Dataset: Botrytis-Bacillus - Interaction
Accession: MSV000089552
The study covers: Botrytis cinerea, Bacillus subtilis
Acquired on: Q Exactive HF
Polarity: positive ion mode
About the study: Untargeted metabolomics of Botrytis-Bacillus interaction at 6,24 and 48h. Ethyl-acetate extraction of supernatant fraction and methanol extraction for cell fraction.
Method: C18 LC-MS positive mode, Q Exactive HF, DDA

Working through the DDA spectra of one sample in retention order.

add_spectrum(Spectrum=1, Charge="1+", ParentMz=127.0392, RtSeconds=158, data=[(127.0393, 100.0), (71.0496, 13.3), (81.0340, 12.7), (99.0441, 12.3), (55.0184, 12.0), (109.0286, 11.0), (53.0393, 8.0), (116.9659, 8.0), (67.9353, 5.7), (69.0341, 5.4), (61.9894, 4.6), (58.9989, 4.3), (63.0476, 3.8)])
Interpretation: The ion is C6H7O3+. Likely class: Pyrans.
Peak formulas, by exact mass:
53.0393: C4H5+ (C2H2O3 lost)
55.0184: C3H3O+ (C3H4O2 lost)
69.0341: C4H5O+ (C2H2O2 lost)
71.0496: C4H7O+ (C2O2 lost)
81.0340: C5H5O+ (CH2O2 lost)
99.0441: C5H7O2+ (CO lost)
109.0286: C6H5O2+ (H2O lost)
127.0393: C6H7O3+ precursor

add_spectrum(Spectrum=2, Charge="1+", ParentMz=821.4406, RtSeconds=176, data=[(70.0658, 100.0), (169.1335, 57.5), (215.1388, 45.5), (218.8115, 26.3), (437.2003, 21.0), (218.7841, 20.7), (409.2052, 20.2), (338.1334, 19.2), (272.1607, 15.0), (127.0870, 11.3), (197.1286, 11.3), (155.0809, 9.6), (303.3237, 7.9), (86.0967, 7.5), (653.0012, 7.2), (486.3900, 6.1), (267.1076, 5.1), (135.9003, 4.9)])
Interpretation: C38H61N8O12+; most likely C38H60N8O12 as [M+H]+. No structure assigned. Likely class: Polypeptides.
Chance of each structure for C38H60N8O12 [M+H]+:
CC(C)CC(NC(=O)C(NC(=O)C1CCCN1C(=O)C(CCC(=O)O)NC(=O)C1CCC(=O)N1)C(C)C)C(=O)NCC(=O)N1CCCC1C(=O)NC(C(=O)O)C(C)C (in silico) (19%)
other (81%)
Peak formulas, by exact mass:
70.0658: C4H8N+
86.0967: C5H12N+
127.0870: C6H11N2O+
155.0809: C7H11N2O2+
169.1335: C9H17N2O+
197.1286: C10H17N2O2+
215.1388: C10H19N2O3+
267.1076: C10H19O8+
272.1607: C12H22N3O4+
303.3237: C15H39N6+
409.2052: C14H29N6O8+
437.2003: C15H29N6O9+

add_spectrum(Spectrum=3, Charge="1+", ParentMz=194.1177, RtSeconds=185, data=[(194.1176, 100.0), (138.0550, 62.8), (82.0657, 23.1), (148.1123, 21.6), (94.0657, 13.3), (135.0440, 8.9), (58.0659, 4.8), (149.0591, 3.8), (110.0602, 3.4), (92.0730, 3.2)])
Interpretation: The ion is C11H16NO2+. May be an in-source fragment.
Peak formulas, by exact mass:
58.0659: C3H8N+ (C8H8O2 lost)
82.0657: C5H8N+ (C6H8O2 lost)
94.0657: C6H8N+ (C5H8O2 lost)
110.0602: C6H8NO+ (C5H8O lost)
135.0440: C8H7O2+ (C3H9N lost)
138.0550: C7H8NO2+ (C4H8 lost)
148.1123: C10H14N+ (CH2O2 lost)
149.0591: C9H9O2+ (C2H7N lost)
194.1176: C11H16NO2+ precursor

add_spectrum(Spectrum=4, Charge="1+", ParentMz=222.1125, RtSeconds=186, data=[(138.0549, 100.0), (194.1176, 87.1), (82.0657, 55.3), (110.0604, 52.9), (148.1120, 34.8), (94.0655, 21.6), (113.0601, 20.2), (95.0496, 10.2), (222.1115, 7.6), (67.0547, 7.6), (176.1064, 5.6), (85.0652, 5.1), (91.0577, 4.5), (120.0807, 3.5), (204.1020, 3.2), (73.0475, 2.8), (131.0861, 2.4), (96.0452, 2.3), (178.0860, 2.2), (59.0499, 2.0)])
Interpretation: C12H16NO3+; most likely C12H15NO3 as [M+H]+. No structure assigned.
Chance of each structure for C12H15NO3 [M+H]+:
CCC(C)C1C(=O)OCc2ccc(C=O)n21 (31%)
Cc1ccc(C=O)n1C1C(=O)OC(C)C1C (in silico) (3%)
other (66%)
Peak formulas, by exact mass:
67.0547: C5H7+ (C7H9NO3 lost)
82.0657: C5H8N+ (C7H8O3 lost)
85.0652: C5H9O+ (C7H7NO2 lost)
94.0655: C6H8N+ (C6H8O3 lost)
95.0496: C6H7O+ (C6H9NO2 lost)
110.0604: C6H8NO+ (C6H8O2 lost)
113.0601: C6H9O2+ (C6H7NO lost)
138.0549: C7H8NO2+ (C5H8O lost)
148.1120: C10H14N+ (C2H2O3 lost)
194.1176: C11H16NO2+ (CO lost)
222.1115: C12H16NO3+ precursor

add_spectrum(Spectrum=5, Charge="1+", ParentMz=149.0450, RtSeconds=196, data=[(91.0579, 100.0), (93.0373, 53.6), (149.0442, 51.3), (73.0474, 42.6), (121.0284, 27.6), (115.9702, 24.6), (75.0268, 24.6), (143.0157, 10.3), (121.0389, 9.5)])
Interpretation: No annotation.

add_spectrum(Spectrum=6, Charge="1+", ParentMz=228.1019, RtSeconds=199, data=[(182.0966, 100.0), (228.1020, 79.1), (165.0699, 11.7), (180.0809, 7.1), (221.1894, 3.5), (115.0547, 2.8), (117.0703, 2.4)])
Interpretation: The ion is C14H14NO2+.
Peak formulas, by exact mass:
165.0699: C13H9+ (CH5NO2 lost)
180.0809: C13H10N+ (CH4O2 lost)
182.0966: C13H12N+ (CH2O2 lost)
228.1020: C14H14NO2+ precursor

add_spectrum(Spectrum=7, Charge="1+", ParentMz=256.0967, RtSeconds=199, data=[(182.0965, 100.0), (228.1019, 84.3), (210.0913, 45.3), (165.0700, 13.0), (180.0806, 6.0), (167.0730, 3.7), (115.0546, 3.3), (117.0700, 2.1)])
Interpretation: C15H14NO3+; most likely C15H13NO3 as [M+H]+. No structure assigned.
Chance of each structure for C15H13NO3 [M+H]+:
O=Cc1ccc2n1C(Cc1ccccc1)C(=O)OC2 (31%)
other (69%)
Peak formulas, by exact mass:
165.0700: C13H9+ (C2H5NO3 lost)
180.0806: C13H10N+ (C2H4O3 lost)
182.0965: C13H12N+ (C2H2O3 lost)
210.0913: C14H12NO+ (CH2O2 lost)
228.1019: C14H14NO2+ (CO lost)

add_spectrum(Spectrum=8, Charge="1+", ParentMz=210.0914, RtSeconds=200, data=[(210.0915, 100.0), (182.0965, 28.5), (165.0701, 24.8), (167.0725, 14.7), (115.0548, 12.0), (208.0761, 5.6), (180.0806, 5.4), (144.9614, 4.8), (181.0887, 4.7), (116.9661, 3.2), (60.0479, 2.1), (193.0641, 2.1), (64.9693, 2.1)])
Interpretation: The ion is C14H12NO+.
Peak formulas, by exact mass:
115.0548: C9H7+ (C5H5NO lost)
165.0701: C13H9+ (CH3NO lost)
167.0725: C12H9N+•
180.0806: C13H10N+ (CH2O lost)
181.0887: C13H11N+•
182.0965: C13H12N+ (CO lost)
210.0915: C14H12NO+ precursor

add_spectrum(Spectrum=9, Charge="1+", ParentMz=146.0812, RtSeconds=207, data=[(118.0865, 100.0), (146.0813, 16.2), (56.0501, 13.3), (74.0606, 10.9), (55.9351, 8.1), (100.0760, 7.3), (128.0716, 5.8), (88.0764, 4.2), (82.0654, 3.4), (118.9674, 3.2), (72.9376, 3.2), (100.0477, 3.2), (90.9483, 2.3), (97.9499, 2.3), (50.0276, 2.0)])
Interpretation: C6H12NO3+; most likely C6H11NO3 as [M+H]+. No structure assigned.
Chance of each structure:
4-(2-hydroxyethyl)morpholin-2-one, O=C1CN(CCO)CCO1 as [M+H]+ (20%)
Bicine, O=C(O)CN(CCO)CCO as [M+H-H2O]+ (19%)
3-(2-hydroxyethylamino)oxolan-2-one, O=C1OCCC1NCCO as [M+H]+ (4%)
other (57%)
Peak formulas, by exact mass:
56.0501: C3H6N+ (C3H6O3 lost)
74.0606: C3H8NO+ (C3H4O2 lost)
88.0764: C4H10NO+ (C2H2O2 lost)
100.0760: C5H10NO+ (CH2O2 lost)
118.0865: C5H12NO2+ (CO lost)
128.0716: C6H10NO2+ (H2O lost)
146.0813: C6H12NO3+ precursor

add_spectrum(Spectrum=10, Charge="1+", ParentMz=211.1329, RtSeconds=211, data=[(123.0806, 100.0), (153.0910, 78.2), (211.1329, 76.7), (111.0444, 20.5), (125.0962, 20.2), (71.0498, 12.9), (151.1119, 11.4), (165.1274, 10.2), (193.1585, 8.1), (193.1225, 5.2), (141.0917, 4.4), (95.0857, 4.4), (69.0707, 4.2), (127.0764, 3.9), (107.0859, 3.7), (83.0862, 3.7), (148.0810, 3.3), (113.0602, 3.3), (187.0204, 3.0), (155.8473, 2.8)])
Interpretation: The ion is C12H19O3+.
Peak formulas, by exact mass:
69.0707: C5H9+ (C7H10O3 lost)
71.0498: C4H7O+ (C8H12O2 lost)
95.0857: C7H11+ (C5H8O3 lost)
111.0444: C6H7O2+ (C6H12O lost)
123.0806: C8H11O+ (C4H8O2 lost)
125.0962: C8H13O+ (C4H6O2 lost)
141.0917: C8H13O2+ (C4H6O lost)
151.1119: C10H15O+ (C2H4O2 lost)
153.0910: C9H13O2+ (C3H6O lost)
165.1274: C11H17O+ (CH2O2 lost)
193.1225: C12H17O2+ (H2O lost)
211.1329: C12H19O3+ precursor

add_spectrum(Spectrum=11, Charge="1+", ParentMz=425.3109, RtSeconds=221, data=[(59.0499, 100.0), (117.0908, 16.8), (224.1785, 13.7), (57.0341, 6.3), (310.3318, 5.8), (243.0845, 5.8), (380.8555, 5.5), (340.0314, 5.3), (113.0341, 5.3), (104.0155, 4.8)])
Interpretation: Best structure, with high confidence: PPG (7), CC(O)COC(C)COC(C)COC(C)COC(C)COC(C)COC(C)CO (C21H44O8, [M+H]+). Likely class: Organooxygen compounds.
Chance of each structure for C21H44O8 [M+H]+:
PPG (7), CC(O)COC(C)COC(C)COC(C)COC(C)COC(C)COC(C)CO (94%)
other (6%)
Peak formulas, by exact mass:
57.0341: C3H5O+
59.0499: C3H7O+
117.0908: C6H13O2+

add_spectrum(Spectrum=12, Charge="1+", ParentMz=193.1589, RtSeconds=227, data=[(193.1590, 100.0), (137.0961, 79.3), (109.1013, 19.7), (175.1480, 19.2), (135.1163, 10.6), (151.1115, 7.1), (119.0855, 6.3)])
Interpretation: The ion is C13H21O+.
Peak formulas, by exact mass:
109.1013: C8H13+ (C5H8O lost)
119.0855: C9H11+ (C4H10O lost)
135.1163: C10H15+ (C3H6O lost)
137.0961: C9H13O+ (C4H8 lost)
151.1115: C10H15O+ (C3H6 lost)
175.1480: C13H19+ (H2O lost)
193.1590: C13H21O+ precursor

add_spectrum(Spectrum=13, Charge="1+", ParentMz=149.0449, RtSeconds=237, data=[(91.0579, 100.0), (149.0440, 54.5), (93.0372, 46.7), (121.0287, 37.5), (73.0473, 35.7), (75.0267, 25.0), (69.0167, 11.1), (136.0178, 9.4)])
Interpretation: No annotation.

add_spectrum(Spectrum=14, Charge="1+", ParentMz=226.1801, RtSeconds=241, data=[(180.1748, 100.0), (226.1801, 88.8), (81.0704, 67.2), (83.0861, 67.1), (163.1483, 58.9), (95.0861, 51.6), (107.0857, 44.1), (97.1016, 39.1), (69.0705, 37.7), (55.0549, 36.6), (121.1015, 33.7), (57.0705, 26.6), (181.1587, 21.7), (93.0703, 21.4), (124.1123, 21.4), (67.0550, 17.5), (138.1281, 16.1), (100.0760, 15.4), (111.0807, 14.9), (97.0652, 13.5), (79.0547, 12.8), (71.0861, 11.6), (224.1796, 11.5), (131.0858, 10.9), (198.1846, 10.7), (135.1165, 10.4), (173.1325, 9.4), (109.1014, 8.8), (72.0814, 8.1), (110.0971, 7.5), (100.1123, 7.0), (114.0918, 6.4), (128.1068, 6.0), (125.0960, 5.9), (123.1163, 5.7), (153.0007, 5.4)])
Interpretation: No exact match. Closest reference: FA 13:1;O2 ([M+H-H2O]+ 227.1642), shifted by -0.9840 (+HN -O). Ion formula C13H24NO2+. Most simply O replaced by NH (such as acid to amide), position undetermined. The formula is firmer than the structure.
Peak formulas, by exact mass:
55.0549: C4H7+ (C9H17NO2 lost)
57.0705: C4H9+ (C9H15NO2 lost)
67.0550: C5H7+ (C8H17NO2 lost)
69.0705: C5H9+ (C8H15NO2 lost)
71.0861: C5H11+ (C8H13NO2 lost)
72.0814: C4H10N+ (C9H14O2 lost)
79.0547: C6H7+ (C7H17NO2 lost)
81.0704: C6H9+ (C7H15NO2 lost)
83.0861: C6H11+ (C7H13NO2 lost)
93.0703: C7H9+ (C6H15NO2 lost)
95.0861: C7H11+ (C6H13NO2 lost)
97.0652: C6H9O+ (C7H15NO lost)
97.1016: C7H13+ (C6H11NO2 lost)
100.0760: C5H10NO+ (C8H14O lost)
107.0857: C8H11+ (C5H13NO2 lost)
109.1014: C8H13+ (C5H11NO2 lost)
110.0971: C7H12N+ (C6H12O2 lost)
111.0807: C7H11O+ (C6H13NO lost)
114.0918: C6H12NO+ (C7H12O lost)
121.1015: C9H13+ (C4H11NO2 lost)
123.1163: C9H15+ (C4H9NO2 lost)
124.1123: C8H14N+ (C5H10O2 lost)
125.0960: C8H13O+ (C5H11NO lost)
128.1068: C7H14NO+ (C6H10O lost)
135.1165: C10H15+ (C3H9NO2 lost)
138.1281: C9H16N+ (C4H8O2 lost)
163.1483: C12H19+ (CH5NO2 lost)
180.1748: C12H22N+ (CH2O2 lost)
181.1587: C12H21O+ (CH3NO lost)
226.1801: C13H24NO2+ precursor

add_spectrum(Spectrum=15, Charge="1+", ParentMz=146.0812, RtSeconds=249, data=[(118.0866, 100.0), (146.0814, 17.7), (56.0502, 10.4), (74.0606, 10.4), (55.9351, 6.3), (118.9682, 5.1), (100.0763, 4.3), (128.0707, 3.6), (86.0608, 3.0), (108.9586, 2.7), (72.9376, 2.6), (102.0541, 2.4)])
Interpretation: C6H12NO3+; most likely C6H11NO3 as [M+H]+. No structure assigned.
Chance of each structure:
4-(2-hydroxyethyl)morpholin-2-one, O=C1CN(CCO)CCO1 as [M+H]+ (20%)
Bicine, O=C(O)CN(CCO)CCO as [M+H-H2O]+ (19%)
3-(2-hydroxyethylamino)oxolan-2-one, O=C1OCCC1NCCO as [M+H]+ (4%)
other (57%)
Peak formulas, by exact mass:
56.0502: C3H6N+ (C3H6O3 lost)
74.0606: C3H8NO+ (C3H4O2 lost)
100.0763: C5H10NO+ (CH2O2 lost)
118.0866: C5H12NO2+ (CO lost)
146.0814: C6H12NO3+ precursor

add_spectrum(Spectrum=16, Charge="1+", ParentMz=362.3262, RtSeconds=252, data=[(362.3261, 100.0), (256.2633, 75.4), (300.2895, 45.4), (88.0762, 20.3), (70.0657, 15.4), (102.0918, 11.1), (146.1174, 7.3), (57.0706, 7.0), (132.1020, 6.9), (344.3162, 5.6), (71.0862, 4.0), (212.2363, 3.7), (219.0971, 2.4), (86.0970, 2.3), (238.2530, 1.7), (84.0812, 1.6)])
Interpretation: The ion is C20H44NO4+. Likely class: Organonitrogen compounds.
Peak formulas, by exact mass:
57.0706: C4H9+
70.0657: C4H8N+
71.0862: C5H11+
88.0762: C4H10NO+
102.0918: C5H12NO+
132.1020: C6H14NO2+
146.1174: C7H16NO2+
256.2633: C16H34NO+ (C4H10O3 lost)
300.2895: C18H38NO2+ (C2H6O2 lost)
344.3162: C20H42NO3+ (H2O lost)
362.3261: C20H44NO4+ precursor

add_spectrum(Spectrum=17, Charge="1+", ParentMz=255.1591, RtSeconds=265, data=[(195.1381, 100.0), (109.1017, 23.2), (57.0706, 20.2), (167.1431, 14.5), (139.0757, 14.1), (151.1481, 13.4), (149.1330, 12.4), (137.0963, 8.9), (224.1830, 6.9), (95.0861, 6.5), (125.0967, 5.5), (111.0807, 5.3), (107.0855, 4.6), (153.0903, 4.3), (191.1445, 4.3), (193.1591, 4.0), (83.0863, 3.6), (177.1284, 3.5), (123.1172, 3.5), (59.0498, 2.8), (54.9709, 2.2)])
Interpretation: C14H23O4+; most likely C14H22O4 as [M+H]+. No structure assigned.
Peak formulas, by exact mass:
57.0706: C4H9+ (C10H14O4 lost)
95.0861: C7H11+ (C7H12O4 lost)
107.0855: C8H11+ (C6H12O4 lost)
109.1017: C8H13+ (C6H10O4 lost)
111.0807: C7H11O+ (C7H12O3 lost)
125.0967: C8H13O+ (C6H10O3 lost)
137.0963: C9H13O+ (C5H10O3 lost)
139.0757: C8H11O2+ (C6H12O2 lost)
149.1330: C11H17+ (C3H6O4 lost)
151.1481: C11H19+ (C3H4O4 lost)
167.1431: C11H19O+ (C3H4O3 lost)
193.1591: C13H21O+ (CH2O3 lost)
195.1381: C12H19O2+ (C2H4O2 lost)

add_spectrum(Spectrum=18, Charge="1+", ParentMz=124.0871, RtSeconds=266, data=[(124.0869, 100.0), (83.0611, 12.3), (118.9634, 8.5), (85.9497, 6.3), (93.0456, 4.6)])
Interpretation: The ion is C6H10N3+.
Peak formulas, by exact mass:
83.0611: C4H7N2+ (C2H3N lost)
93.0456: C5H5N2+ (CH5N lost)
124.0869: C6H10N3+ precursor
